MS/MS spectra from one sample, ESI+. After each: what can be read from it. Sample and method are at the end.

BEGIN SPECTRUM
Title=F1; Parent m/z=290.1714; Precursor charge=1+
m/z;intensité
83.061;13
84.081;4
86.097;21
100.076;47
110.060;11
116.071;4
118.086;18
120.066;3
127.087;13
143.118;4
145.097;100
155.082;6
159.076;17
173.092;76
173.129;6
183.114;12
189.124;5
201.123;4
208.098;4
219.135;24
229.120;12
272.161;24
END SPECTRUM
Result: Likely formula C12H23N3O5 ([M+H]+, ion C12H24N3O5+). Eluted at 0.8 min.

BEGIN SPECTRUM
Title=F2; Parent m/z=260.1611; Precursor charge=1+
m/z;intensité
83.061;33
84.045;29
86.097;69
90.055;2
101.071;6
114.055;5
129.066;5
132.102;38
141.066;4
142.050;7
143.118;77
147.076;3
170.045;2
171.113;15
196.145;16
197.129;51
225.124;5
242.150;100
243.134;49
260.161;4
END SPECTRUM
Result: Likely formula C11H21N3O4 ([M+H]+, ion C11H22N3O4+). Class: Carboxylic acids and derivatives. Eluted at 1.0 min.
Chance of each structure for C11H21N3O4 [M+H]+: Gln-Ile, CCC(C)C(NC(=O)C(N)CCC(N)=O)C(=O)O (0.10); Gln-Leu, CC(C)CC(NC(=O)C(N)CCC(N)=O)C(=O)O (0.06); none of these (0.84)

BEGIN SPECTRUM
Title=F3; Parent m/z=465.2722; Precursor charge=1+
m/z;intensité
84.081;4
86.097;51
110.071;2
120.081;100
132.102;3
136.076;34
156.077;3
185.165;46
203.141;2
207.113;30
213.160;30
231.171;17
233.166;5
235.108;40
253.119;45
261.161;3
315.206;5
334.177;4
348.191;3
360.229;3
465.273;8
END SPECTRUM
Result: Fragment formulas: 253.119 C12H17N2O4+, 235.108 C12H15N2O3+, 185.165 C10H21N2O+, 136.076 C8H10NO+, 120.081 C8H10N+, 86.097 C5H12N+. Likely formula C23H36N4O6 ([M+H]+, ion C23H37N4O6+). Class: Polypeptides. Eluted at 2.2 min.
Chance of each structure for C23H36N4O6 [M+H]+: CC(C)CC(NC(=O)C(N)C(C)C)C(=O)NC(Cc1ccccc1)C(=O)NC(CO)C(=O)O (in silico) (0.13); CCC(C)C(NC(=O)C(N)C(C)C)C(=O)NC(Cc1ccccc1)C(=O)NC(CO)C(=O)O (in silico) (0.05); none of these (0.82)

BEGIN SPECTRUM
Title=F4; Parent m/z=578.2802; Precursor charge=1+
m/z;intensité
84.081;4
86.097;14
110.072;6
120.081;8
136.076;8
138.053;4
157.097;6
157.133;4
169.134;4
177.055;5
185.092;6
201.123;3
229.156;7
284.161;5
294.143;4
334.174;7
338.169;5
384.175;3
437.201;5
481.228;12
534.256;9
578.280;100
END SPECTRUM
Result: Likely formula C25H41N5O9 ([M+Na]+, ion C25H41N5NaO9+). Another ion of the same compound would help confirm this. Eluted at 2.2 min.

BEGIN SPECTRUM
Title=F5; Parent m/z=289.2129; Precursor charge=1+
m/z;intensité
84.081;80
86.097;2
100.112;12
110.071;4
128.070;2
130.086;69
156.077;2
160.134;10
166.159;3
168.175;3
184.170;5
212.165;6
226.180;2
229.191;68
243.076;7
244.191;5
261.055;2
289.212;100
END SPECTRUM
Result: Peaks explained: 130.086 C6H12NO2+, 84.081 C5H10N+. Likely formula C14H28N2O4 ([M+H]+, ion C14H29N2O4+). Class: Carboxylic acids and derivatives. Eluted at 2.0 min.

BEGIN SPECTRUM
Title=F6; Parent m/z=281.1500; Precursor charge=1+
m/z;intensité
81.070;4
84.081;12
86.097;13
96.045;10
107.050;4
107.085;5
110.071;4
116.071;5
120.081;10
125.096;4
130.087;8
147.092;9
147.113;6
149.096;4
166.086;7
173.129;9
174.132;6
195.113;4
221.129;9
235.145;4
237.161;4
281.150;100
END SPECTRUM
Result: Main product ions: 221.129 C12H17N2O2+, 147.092 C9H11N2+, 120.081 C8H10N+, 96.045 C5H6NO+, 86.097 C5H12N+, 84.081 C5H10N+. Tentative composition C14H21N2O4+. Eluted at 2.1 min.

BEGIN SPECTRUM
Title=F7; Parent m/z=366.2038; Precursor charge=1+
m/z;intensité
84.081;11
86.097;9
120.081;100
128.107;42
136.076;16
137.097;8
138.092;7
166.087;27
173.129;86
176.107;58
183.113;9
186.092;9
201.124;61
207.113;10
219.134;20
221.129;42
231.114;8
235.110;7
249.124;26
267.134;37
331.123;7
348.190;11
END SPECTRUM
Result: Likely formula C18H27N3O5 ([M+H]+, ion C18H28N3O5+). Eluted at 2.2 min.
Chance of each structure for C18H27N3O5 [M+H]+: Val-Thr-Phe, CC(C)C(N)C(=O)NC(C(=O)NC(Cc1ccccc1)C(=O)O)C(C)O (0.44); none of these (0.56)

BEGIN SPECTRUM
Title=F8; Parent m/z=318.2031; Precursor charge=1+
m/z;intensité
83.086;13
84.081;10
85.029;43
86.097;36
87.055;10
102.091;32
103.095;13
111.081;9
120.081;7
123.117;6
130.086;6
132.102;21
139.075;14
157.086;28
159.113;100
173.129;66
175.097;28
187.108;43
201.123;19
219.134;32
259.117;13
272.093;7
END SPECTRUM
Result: Fragments: 187.108 C8H15N2O3+, 173.129 C8H17N2O2+, 159.113 C7H15N2O2+, 85.029 C4H5O2+. Likely formula C14H27N3O5 ([M+H]+, ion C14H28N3O5+). Class: Carboxylic acids and derivatives. Eluted at 2.1 min.
Chance of each structure for C14H27N3O5 [M+H]+: Ser-Val-Ile, CCC(C)C(NC(=O)C(NC(=O)C(N)CO)C(C)C)C(=O)O (0.14); Ser-Val-Leu, CC(C)CC(NC(=O)C(NC(=O)C(N)CO)C(C)C)C(=O)O (0.06); Ser-Leu-Val, CC(C)CC(NC(=O)C(N)CO)C(=O)NC(C(=O)O)C(C)C (0.05); Ser-Ile-Val, CCC(C)C(NC(=O)C(N)CO)C(=O)NC(C(=O)O)C(C)C (0.03); none of these (0.72)

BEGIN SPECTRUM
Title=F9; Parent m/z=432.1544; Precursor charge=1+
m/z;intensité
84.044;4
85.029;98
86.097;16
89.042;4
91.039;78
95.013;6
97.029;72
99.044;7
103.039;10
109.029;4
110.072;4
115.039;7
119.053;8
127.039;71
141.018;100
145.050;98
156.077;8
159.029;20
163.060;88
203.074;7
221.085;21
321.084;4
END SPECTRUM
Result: Fragment formulas: 145.050 C6H9O4+, 141.018 C6H5O4+, 85.029 C4H5O2+. Likely formula C15H26O11S ([M+NH4]+, ion C15H30NO11S+). Class: Organooxygen compounds. Eluted at 0.8 min.

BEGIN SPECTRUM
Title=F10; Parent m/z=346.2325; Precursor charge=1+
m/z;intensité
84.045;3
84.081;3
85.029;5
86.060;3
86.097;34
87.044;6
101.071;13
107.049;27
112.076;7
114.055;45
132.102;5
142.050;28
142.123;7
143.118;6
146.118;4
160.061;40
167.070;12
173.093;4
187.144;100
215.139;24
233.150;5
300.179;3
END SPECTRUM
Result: Fragments: 187.144 C9H19N2O2+, 160.061 C6H10NO4+, 114.055 C5H8NO2+, 86.097 C5H12N+. Likely formula C16H31N3O5 ([M+H]+, ion C16H32N3O5+). Eluted at 2.2 min.

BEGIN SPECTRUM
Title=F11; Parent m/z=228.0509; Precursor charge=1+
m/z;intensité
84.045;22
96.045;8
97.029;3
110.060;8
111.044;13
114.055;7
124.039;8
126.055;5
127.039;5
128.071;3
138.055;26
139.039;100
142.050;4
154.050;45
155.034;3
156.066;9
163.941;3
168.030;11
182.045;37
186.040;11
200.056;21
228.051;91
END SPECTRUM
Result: Main product ions: 154.050 C7H8NO3+, 139.039 C7H7O3+. Ion formula C9H10NO6+; adduct and structure open. Class: Carboxylic acids and derivatives. Eluted at 1.0 min.

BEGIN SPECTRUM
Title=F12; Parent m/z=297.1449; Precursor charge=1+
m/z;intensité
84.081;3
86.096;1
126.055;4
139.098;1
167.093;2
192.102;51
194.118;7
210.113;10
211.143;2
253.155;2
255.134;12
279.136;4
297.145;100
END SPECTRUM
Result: Likely formula C14H20N2O5 ([M+H]+, ion C14H21N2O5+). Class: Carboxylic acids and derivatives. Eluted at 1.3 min.
Chance of each structure for C14H20N2O5 [M+H]+: CC(=O)NC(CCCCn1cc(O)c(=O)cc1C)C(=O)O (in silico) (0.10); CC(=O)NC(CCCCn1ccc(=O)c(O)c1C)C(=O)O (in silico) (0.05); CC(=O)NC(CCCCNCC(=O)c1ccco1)C(=O)O (in silico) (0.03); none of these (0.82)

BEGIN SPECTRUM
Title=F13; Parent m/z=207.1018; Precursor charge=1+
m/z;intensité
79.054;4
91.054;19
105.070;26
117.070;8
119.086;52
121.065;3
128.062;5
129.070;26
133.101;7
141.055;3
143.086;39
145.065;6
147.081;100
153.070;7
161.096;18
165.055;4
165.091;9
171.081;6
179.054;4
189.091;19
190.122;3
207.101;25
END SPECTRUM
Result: Ion formula C12H15O3+; adduct and structure open. Eluted at 2.1 min.

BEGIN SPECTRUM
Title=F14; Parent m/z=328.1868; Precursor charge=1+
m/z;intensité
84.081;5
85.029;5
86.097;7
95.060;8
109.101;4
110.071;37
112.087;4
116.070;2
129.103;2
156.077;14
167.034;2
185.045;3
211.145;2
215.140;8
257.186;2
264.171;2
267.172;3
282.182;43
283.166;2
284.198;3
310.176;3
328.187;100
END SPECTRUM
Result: Assigned ions: 282.182 C14H24N3O3+, 156.077 C6H10N3O2+, 110.071 C5H8N3+. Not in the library, but it fragments like a known compound (CCCCCCCCC(=O)NC(Cc1c[nH]cn1)C(=O)O) offset by +31.9898 = +O2. Ion C15H26N3O5+, neutral C15H25N3O5. The formula is firmer than the structure. Eluted at 2.0 min.

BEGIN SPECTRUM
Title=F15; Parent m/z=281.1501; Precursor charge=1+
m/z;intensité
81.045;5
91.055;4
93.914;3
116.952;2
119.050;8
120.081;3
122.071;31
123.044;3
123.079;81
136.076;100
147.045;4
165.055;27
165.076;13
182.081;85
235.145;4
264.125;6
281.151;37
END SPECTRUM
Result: Peaks explained: 182.081 C9H12NO3+, 136.076 C8H10NO+. Likely formula C14H20N2O4 ([M+H]+, ion C14H21N2O4+). Class: Carboxylic acids and derivatives. Eluted at 1.2 min.
Chance of each structure for C14H20N2O4 [M+H]+: 2-(5-aminopentanoylamino)-3-(4-hydroxyphenyl)propanoic acid, NCCCCC(=O)NC(Cc1ccc(O)cc1)C(=O)O (0.07); Val-Tyr, CC(C)C(N)C(=O)NC(Cc1ccc(O)cc1)C(=O)O (0.06); none of these (0.87)

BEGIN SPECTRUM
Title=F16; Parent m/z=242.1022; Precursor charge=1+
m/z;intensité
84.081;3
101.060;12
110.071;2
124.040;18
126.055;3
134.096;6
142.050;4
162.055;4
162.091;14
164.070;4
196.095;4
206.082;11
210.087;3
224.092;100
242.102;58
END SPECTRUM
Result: Likely formula C11H15NO5 ([M+H]+, ion C11H16NO5+). Eluted at 0.8 min.

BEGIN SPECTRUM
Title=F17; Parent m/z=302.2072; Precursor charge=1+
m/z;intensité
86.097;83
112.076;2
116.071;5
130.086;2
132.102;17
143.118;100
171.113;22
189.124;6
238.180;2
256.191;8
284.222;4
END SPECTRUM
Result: Likely formula C14H27N3O4 ([M+H]+, ion C14H28N3O4+). Eluted at 2.2 min.
Chance of each structure for C14H27N3O4 [M+H]+: Gly-Ile-Ile, CCC(C)C(NC(=O)C(NC(=O)CN)C(C)CC)C(=O)O (0.17); Gly-Leu-Ile, CCC(C)C(NC(=O)C(CC(C)C)NC(=O)CN)C(=O)O (0.05); Gly-Ile-Leu, CCC(C)C(NC(=O)CN)C(=O)NC(CC(C)C)C(=O)O (0.04); none of these (0.74)

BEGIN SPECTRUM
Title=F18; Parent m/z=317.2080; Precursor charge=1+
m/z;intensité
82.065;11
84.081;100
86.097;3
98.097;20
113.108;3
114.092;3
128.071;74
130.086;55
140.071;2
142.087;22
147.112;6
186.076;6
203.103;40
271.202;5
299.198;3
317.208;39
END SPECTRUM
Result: Likely formula C15H28N2O5 ([M+H]+, ion C15H29N2O5+). Eluted at 2.0 min.

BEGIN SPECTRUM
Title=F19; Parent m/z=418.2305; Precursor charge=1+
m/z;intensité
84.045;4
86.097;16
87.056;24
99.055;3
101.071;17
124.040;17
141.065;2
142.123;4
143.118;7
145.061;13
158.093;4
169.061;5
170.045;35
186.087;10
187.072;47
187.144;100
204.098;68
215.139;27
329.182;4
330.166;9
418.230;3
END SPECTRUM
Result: Likely formula C17H31N5O7 ([M+H]+, ion C17H32N5O7+). Class: Polypeptides. Eluted at 1.2 min.
Chance of each structure for C17H31N5O7 [M+H]+: CC(C)CC(NC(=O)C(N)C(C)O)C(=O)NC(CC(N)=O)C(=O)NC(C)C(=O)O (in silico) (0.10); CCC(C)C(NC(=O)C(N)C(C)O)C(=O)NC(CC(N)=O)C(=O)NC(C)C(=O)O (in silico) (0.04); none of these (0.86)

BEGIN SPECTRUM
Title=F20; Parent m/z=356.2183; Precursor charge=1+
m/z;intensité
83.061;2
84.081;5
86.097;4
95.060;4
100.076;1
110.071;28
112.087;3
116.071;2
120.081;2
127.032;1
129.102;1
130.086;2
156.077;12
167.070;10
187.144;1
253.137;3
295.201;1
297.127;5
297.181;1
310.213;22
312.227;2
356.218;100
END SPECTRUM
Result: Likely formula C17H29N3O5 ([M+H]+, ion C17H30N3O5+). Eluted at 2.1 min.

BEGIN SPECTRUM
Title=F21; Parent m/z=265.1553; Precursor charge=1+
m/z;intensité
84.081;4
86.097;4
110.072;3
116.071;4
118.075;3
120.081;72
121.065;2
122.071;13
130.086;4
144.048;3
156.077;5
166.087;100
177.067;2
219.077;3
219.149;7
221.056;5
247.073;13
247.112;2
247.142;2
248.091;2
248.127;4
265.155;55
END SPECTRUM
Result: Main product ions: 219.149 C13H19N2O+, 166.087 C9H12NO2+, 120.081 C8H10N+. Likely formula C14H20N2O3 ([M+H]+, ion C14H21N2O3+). Class: Carboxylic acids and derivatives. Eluted at 2.1 min.
Chance of each structure for C14H20N2O3 [M+H]+: Valylphenylalanine, CC(C)C(N)C(=O)NC(Cc1ccccc1)C(=O)O (0.30); none of these (0.70)

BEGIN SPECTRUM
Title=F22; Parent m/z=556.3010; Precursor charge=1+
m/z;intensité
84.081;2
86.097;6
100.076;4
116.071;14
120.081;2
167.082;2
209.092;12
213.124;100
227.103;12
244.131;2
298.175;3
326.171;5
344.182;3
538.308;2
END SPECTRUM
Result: Assigned ions: 227.103 C10H15N2O4+, 213.124 C10H17N2O3+, 116.071 C5H10NO2+. Likely formula C25H41N5O9 ([M+H]+, ion C25H42N5O9+). Eluted at 2.1 min.
Chance of each structure for C25H41N5O9 [M+H]+: CC(=O)NC(C(=O)NC(C(=O)NC(C(=O)N1CCCC1C(=O)N1CCCC1C(=O)O)C(C)C)C(C)O)C(C)O (in silico) (0.21); none of these (0.79)

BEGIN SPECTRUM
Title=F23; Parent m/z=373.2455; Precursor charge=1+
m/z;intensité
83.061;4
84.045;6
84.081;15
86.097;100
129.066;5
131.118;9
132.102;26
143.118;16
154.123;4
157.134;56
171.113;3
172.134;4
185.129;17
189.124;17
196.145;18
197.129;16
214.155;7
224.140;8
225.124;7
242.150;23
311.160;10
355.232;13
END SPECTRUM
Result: Main product ions: 242.150 C11H20N3O3+, 196.145 C10H18N3O+, 189.124 C8H17N2O3+, 157.134 C8H17N2O+, 132.102 C6H14NO2+, 86.097 C5H12N+. Likely formula C17H32N4O5 ([M+H]+, ion C17H33N4O5+). Eluted at 2.2 min.

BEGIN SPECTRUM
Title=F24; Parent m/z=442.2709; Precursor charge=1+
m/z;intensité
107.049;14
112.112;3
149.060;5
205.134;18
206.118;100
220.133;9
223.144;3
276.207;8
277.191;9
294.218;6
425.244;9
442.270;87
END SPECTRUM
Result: Likely formula C25H35N3O4 ([M+H]+, ion C25H36N3O4+). Class: Phenols. Eluted at 2.2 min.
Chance of each structure for C25H35N3O4 [M+H]+: NCCCCN(CCCNC(=O)CCc1ccc(O)cc1)C(=O)CCc1ccc(O)cc1 (in silico) (0.11); O=C(CCc1ccc(O)cc1)NCCCCNCCCNC(=O)CCc1ccc(O)cc1 (in silico) (0.05); none of these (0.84)

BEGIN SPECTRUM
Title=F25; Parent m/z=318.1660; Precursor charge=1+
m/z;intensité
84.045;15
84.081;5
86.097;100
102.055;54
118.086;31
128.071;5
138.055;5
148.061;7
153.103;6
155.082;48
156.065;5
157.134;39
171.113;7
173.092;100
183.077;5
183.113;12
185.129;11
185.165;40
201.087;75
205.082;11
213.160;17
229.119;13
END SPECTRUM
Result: Assigned ions: 201.087 C8H13N2O4+, 185.165 C10H21N2O+, 173.092 C7H13N2O3+, 155.082 C7H11N2O2+, 102.055 C4H8NO2+, 86.097 C5H12N+. Likely formula C13H23N3O6 ([M+H]+, ion C13H24N3O6+). Eluted at 0.8 min.
Chance of each structure for C13H23N3O6 [M+H]+: Ala-Glu-Val, CC(N)C(=O)NC(CCC(=O)O)C(=O)NC(C(=O)O)C(C)C (0.32); none of these (0.68)

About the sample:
Species: Mus musculus
Acquired on: Q Exactive
Study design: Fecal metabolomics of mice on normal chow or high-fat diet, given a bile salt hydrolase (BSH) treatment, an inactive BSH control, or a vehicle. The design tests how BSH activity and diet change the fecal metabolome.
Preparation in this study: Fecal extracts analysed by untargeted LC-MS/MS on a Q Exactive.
Run details: medium: normal chow diet; treatment: BSH inactive (BSH-); material: feces
Data set: BSH diet mouse fecal QE
